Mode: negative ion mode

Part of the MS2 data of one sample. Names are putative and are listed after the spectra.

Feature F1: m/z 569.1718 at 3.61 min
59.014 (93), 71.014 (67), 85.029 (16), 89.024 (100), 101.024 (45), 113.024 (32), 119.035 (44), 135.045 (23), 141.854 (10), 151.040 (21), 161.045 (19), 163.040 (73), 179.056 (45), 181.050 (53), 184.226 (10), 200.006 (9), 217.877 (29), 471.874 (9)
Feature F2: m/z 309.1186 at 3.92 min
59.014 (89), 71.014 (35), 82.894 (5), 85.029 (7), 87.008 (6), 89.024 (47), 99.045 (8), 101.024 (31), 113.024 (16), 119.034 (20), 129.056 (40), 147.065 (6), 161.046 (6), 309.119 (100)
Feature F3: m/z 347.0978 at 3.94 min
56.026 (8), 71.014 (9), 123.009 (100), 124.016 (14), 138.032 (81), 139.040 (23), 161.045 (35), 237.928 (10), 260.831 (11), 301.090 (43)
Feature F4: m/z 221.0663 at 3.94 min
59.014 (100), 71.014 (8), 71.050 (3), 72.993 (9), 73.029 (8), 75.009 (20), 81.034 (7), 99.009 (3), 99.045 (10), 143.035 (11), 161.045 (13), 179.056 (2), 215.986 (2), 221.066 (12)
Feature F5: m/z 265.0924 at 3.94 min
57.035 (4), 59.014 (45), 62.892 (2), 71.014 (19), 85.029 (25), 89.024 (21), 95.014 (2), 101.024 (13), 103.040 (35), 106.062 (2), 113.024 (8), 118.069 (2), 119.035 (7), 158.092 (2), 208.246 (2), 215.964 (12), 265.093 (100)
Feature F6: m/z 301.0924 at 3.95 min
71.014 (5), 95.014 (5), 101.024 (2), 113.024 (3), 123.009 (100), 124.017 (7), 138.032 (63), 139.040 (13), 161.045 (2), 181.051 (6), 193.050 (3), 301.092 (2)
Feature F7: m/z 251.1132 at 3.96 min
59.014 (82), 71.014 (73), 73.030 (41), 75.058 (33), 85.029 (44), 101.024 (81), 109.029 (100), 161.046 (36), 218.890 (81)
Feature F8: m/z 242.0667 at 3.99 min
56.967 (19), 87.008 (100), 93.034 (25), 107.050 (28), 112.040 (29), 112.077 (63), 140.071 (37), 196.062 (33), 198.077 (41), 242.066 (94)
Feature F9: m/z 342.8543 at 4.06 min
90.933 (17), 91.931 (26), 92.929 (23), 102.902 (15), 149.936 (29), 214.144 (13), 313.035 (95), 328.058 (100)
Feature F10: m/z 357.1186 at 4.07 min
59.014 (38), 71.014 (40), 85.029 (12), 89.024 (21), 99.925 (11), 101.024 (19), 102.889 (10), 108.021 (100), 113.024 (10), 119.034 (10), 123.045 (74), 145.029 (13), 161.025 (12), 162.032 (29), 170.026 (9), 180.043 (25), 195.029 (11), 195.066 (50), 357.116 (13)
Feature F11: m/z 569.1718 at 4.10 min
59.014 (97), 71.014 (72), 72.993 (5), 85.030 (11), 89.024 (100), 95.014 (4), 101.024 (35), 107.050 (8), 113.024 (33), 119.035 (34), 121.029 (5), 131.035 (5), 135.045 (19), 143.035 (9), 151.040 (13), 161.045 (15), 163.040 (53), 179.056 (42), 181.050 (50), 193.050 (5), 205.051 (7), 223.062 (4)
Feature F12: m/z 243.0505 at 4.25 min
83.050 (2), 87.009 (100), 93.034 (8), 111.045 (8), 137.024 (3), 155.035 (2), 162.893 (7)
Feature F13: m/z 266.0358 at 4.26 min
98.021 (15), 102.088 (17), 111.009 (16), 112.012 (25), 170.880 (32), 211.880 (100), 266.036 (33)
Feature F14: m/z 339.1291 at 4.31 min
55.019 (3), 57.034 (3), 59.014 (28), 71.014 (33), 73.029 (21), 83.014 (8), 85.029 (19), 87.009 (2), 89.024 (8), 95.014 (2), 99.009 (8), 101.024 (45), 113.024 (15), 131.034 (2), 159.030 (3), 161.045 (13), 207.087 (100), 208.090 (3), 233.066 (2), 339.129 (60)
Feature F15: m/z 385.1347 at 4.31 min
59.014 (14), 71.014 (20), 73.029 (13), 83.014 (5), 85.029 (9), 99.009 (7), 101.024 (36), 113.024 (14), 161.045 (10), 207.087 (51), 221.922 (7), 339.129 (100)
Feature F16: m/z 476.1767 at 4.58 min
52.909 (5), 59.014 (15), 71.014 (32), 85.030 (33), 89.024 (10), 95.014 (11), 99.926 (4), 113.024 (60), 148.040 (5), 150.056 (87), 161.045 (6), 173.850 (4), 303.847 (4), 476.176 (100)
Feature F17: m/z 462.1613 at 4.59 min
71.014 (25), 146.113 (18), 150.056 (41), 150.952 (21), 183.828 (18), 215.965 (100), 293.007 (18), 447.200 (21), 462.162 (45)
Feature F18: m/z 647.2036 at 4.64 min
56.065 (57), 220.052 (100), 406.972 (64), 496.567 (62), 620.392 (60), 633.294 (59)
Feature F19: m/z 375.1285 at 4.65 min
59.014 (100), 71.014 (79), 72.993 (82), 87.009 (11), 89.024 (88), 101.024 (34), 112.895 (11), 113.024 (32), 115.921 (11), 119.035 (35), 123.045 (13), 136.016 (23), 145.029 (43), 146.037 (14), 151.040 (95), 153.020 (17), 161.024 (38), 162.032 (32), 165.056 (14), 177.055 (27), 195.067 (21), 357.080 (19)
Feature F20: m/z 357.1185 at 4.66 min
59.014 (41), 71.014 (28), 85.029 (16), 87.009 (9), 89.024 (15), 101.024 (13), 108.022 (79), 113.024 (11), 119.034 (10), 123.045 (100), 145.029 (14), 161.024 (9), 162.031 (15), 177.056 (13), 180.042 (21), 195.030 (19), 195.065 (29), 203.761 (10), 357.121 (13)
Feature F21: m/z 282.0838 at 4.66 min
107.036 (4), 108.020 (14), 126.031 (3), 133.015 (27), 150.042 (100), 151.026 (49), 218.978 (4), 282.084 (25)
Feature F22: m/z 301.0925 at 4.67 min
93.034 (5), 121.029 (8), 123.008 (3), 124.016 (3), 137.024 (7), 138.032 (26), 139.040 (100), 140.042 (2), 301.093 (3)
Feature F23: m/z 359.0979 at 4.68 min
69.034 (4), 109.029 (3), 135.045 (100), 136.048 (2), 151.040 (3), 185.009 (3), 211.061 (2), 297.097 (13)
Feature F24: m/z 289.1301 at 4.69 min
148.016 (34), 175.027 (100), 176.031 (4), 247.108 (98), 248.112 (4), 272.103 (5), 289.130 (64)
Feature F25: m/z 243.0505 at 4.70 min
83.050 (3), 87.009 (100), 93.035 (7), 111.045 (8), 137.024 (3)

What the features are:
F1 (569.1718): Ion formula C22H33O17-; adduct and structure open.
Peak assignments: 59.014: C2H3O2-; 71.014: C3H3O2-; 85.029: C4H5O2-; 89.024: C3H5O3-; 101.024: C4H5O3-; 113.024: C5H5O3-; 119.035: C4H7O4-; 135.045: C8H7O2-; 151.040: C8H7O3-; 161.045: C6H9O5-; 163.040: C9H7O3-; 179.056: C6H11O6-; 181.050: C9H9O4-
F2 (309.1186): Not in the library, but it fragments like Trehalose (OCC1OC(OC2OC(CO)C(O)C(O)C2O)C(O)C(O)C1O) offset by -31.9898 = -O2. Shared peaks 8, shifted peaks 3. Likely C12H22O9, observed as [M-H]-. Likely change: two oxygens fewer.
Peak assignments: 59.014: C2H3O2-; 71.014: C3H3O2-; 85.029: C4H5O2-; 87.008: C3H3O3-; 89.024: C3H5O3-; 99.045: C5H7O2-; 101.024: C4H5O3-; 113.024: C5H5O3-; 119.034: C4H7O4-; 129.056: C6H9O3-; 147.065: C6H11O4-; 161.046: C6H9O5-; 309.119: C12H21O9- precursor
F3 (347.0978): Ion formula C14H19O10-; adduct and structure open. Class: Organooxygen compounds.
Peak assignments: 71.014: C3H3O2-; 124.016: C6H4O3-•; 138.032: C7H6O3-•; 139.040: C7H7O3-; 161.045: C6H9O5-
F4 (221.0663): Ion formula C8H13O7-; adduct and structure open.
Peak assignments: 59.014: C2H3O2-; 71.014: C3H3O2-; 72.993: C2HO3-; 73.029: C3H5O2-; 75.009: C2H3O3-; 81.034: C5H5O-; 99.045: C5H7O2-; 143.035: C6H7O4- (C2H6O3 lost); 161.045: C6H9O5- (C2H4O2 lost); 221.066: C8H13O7- precursor
F5 (265.0924): C10H17O8-; most likely C10H18O8 as [M-H]-. No structure assigned.
Structure candidates for C10H18O8 [M-H]-, most likely first: CC(C)(OC1OC(CO)C(O)C(O)C1O)C(=O)O, p=0.23; something else, p=0.77
Peak assignments: 57.035: C3H5O-; 59.014: C2H3O2-; 71.014: C3H3O2-; 85.029: C4H5O2-; 89.024: C3H5O3-; 95.014: C5H3O2-; 101.024: C4H5O3-; 103.040: C4H7O3-; 113.024: C5H5O3-; 119.035: C4H7O4-; 265.093: C10H17O8- precursor
F6 (301.0924): Ion formula C13H17O8-; adduct and structure open. Possibly an in-source product of F3.
Peak assignments: 71.014: C3H3O2-; 95.014: C5H3O2-; 138.032: C7H6O3-•; 139.040: C7H7O3-; 181.051: C9H9O4-; 301.092: C13H17O8- precursor
F7 (251.1132): Ion formula C10H19O7-; adduct and structure open.
Structure candidates for C10H20O7 [M-H]-, most likely first: 2,3-Butanediol glucoside, CC(O)C(C)OC1OC(CO)C(O)C(O)C1O, p=0.15; something else, p=0.85
Peak assignments: 59.014: C2H3O2-; 71.014: C3H3O2-; 73.030: C3H5O2-; 85.029: C4H5O2-; 101.024: C4H5O3-; 109.029: C6H5O2-; 161.046: C6H9O5- (C4H10O2 lost)
F8 (242.0667): Ion formula C10H12NO6-; adduct and structure open. Class: Carboxylic acids and derivatives.
Peak assignments: 87.008: C3H3O3-; 93.034: C6H5O-; 107.050: C7H7O-; 112.040: C5H6NO2-; 112.077: C6H10NO-; 140.071: C7H10NO2-; 196.062: C9H10NO4- (CH2O2 lost); 198.077: C9H12NO4- (CO2 lost); 242.066: C10H12NO6- precursor
F9 (342.8543): Unknown.
F10 (357.1186): C16H21O9-; most likely C16H22O9 as [M-H]-. No structure assigned.
Peak assignments: 59.014: C2H3O2-; 71.014: C3H3O2-; 85.029: C4H5O2-; 89.024: C3H5O3-; 101.024: C4H5O3-; 108.021: C6H4O2-•; 113.024: C5H5O3-; 119.034: C4H7O4-; 123.045: C7H7O2-; 145.029: C9H5O2-; 161.025: C9H5O3-; 162.032: C9H6O3-•; 180.043: C9H8O4-•; 195.029: C9H7O5-; 195.066: C10H11O4-; 357.116: C16H21O9- precursor
F11 (569.1718): Ion formula C22H33O17-; adduct and structure open.
Peak assignments: 59.014: C2H3O2-; 71.014: C3H3O2-; 72.993: C2HO3-; 85.030: C4H5O2-; 89.024: C3H5O3-; 95.014: C5H3O2-; 101.024: C4H5O3-; 107.050: C7H7O-; 113.024: C5H5O3-; 119.035: C4H7O4-; 121.029: C7H5O2-; 131.035: C5H7O4-; 135.045: C8H7O2-; 143.035: C6H7O4-; 151.040: C8H7O3-; 161.045: C6H9O5-; 163.040: C9H7O3-; 179.056: C6H11O6-; 181.050: C9H9O4-; 193.050: C10H9O4-; 205.051: C11H9O4-; 223.062: C11H11O5-
F12 (243.0505): C10H11O7-; most likely C10H12O7 as [M-H]-. No structure assigned.
Structure candidates for C10H12O7 [M-H]-, most likely first: C=C(OC1CC(C(=O)O)=CC(O)C1O)C(=O)O, p=0.43; CC1(C(=O)O)OC2C=C(C(=O)O)CC(O)C2O1 (in silico), p=0.05; C=C(OC1C(O)CC=C(C(=O)O)C1O)C(=O)O, p=0.04; something else, p=0.48
Peak assignments: 87.009: C3H3O3-; 93.034: C6H5O-; 111.045: C6H7O2-
F13 (266.0358): Not annotated.
F14 (339.1291): Ion formula C13H23O10-; adduct and structure open. Class: Organooxygen compounds. May be an in-source fragment of F15.
Peak assignments: 59.014: C2H3O2-; 71.014: C3H3O2-; 73.029: C3H5O2-; 83.014: C4H3O2-; 85.029: C4H5O2-; 89.024: C3H5O3-; 99.009: C4H3O3-; 101.024: C4H5O3-; 113.024: C5H5O3-; 161.045: C6H9O5-; 207.087: C8H15O6-; 339.129: C13H23O10- precursor
F15 (385.1347): Ion formula C14H25O12-; adduct and structure open.
Peak assignments: 59.014: C2H3O2-; 71.014: C3H3O2-; 73.029: C3H5O2-; 83.014: C4H3O2-; 85.029: C4H5O2-; 99.009: C4H3O3-; 101.024: C4H5O3-; 113.024: C5H5O3-; 161.045: C6H9O5-; 207.087: C8H15O6-; 339.129: C13H23O10- (CH2O2 lost)
F16 (476.1767): Formula only (level 4): ion C20H30NO12-; adduct uncertain.
Peak assignments: 59.014: C2H3O2-; 71.014: C3H3O2-; 85.030: C4H5O2-; 89.024: C3H5O3-; 95.014: C5H3O2-; 113.024: C5H5O3-; 148.040: C8H6NO2-; 150.056: C8H8NO2-; 161.045: C6H9O5-; 476.176: C20H30NO12- precursor
F17 (462.1613): No annotation.
F18 (647.2036): No confident match or formula.
F19 (375.1285): C16H23O10-; most likely C16H24O10 as [M-H]-. No structure assigned.
Structure candidates for C16H24O10 [M-H]-, most likely first: CC12CC3(O)OC(O1)C1(CO)C3CC21OC1OC(CO)C(O)C(O)C1O, p=0.11; CC(O)C1C(OC2OC(CO)C(O)C(O)C2O)OC=C2C(=O)OCCC21, p=0.08; 5beta,6beta-Dihydroxyboschnaloside, CC1CC(O)C2(O)C(C=O)=COC(OC3OC(CO)C(O)C(O)C3O)C12, p=0.04; something else, p=0.77
Peak assignments: 59.014: C2H3O2-; 71.014: C3H3O2-; 72.993: C2HO3-; 87.009: C3H3O3-; 89.024: C3H5O3-; 101.024: C4H5O3-; 113.024: C5H5O3-; 119.035: C4H7O4-; 123.045: C7H7O2-; 136.016: C7H4O3-•; 145.029: C9H5O2-; 146.037: C9H6O2-•; 151.040: C8H7O3-; 153.020: C7H5O4-; 161.024: C9H5O3-; 162.032: C9H6O3-•; 165.056: C9H9O3-; 177.055: C10H9O3-; 195.067: C10H11O4-
F20 (357.1185): C16H21O9-; most likely C16H22O9 as [M-H]-. No structure assigned.
Peak assignments: 59.014: C2H3O2-; 71.014: C3H3O2-; 85.029: C4H5O2-; 87.009: C3H3O3-; 89.024: C3H5O3-; 101.024: C4H5O3-; 108.022: C6H4O2-•; 113.024: C5H5O3-; 119.034: C4H7O4-; 123.045: C7H7O2-; 145.029: C9H5O2-; 161.024: C9H5O3-; 162.031: C9H6O3-•; 177.056: C10H9O3-; 180.042: C9H8O4-•; 195.030: C9H7O5-; 195.065: C10H11O4-; 357.121: C16H21O9- precursor
F21 (282.0838): Formula C10H13N5O5, ion [M-H]-. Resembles Guanosine (N=c1nc(O)c2ncn(C3OC(CO)C(O)C3O)c2[nH]1) but not peak for peak; possibly an isomer. Belongs to Purine nucleosides.
Peak assignments: 107.036: C4H3N4-; 108.020: C4H2N3O-; 126.031: C4H4N3O2-; 150.042: C5H4N5O-; 282.084: C10H12N5O5- precursor
F22 (301.0925): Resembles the [M-H]- spectrum of tetrahydroxyl diphenylethylene-2-o-glucoside (OCC1OC(Oc2c(O)cc(O)cc2C=Cc2ccc(O)cc2)C(O)C(O)C1O, m/z 405.1191); the precursor differs by -C7H4O. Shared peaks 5, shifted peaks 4. That gives C13H18O8 ([M-H]-). The formula is firmer than the structure.
Peak assignments: 93.034: C6H5O-; 121.029: C7H5O2-; 137.024: C7H5O3-; 138.032: C7H6O3-•; 139.040: C7H7O3-; 301.093: C13H17O8- precursor
F23 (359.0979): C15H19O10-; most likely C15H20O10 as [M-H]-. No structure assigned.
Peak assignments: 135.045: C8H7O2-; 297.097: C14H17O7- (CH2O3 lost)
F24 (289.1301): C14H17N4O3-; most likely C14H18N4O3 as [M-H]-. No structure assigned.
Structure candidates for C14H18N4O3 [M-H]-, most likely first: COc1cc(C=CC(=O)NCCCCN=[N+]=[N-])ccc1O, p=0.12; something else, p=0.88
Peak assignments: 175.027: C9H5NO3-•; 247.108: C13H15N2O3- (CH2N2 lost); 272.103: C14H14N3O3- (NH3 lost); 289.130: C14H17N4O3- precursor
F25 (243.0505): Ion formula C10H11O7-; adduct and structure open.
Peak assignments: 87.009: C3H3O3-; 93.035: C6H5O-; 111.045: C6H7O2-
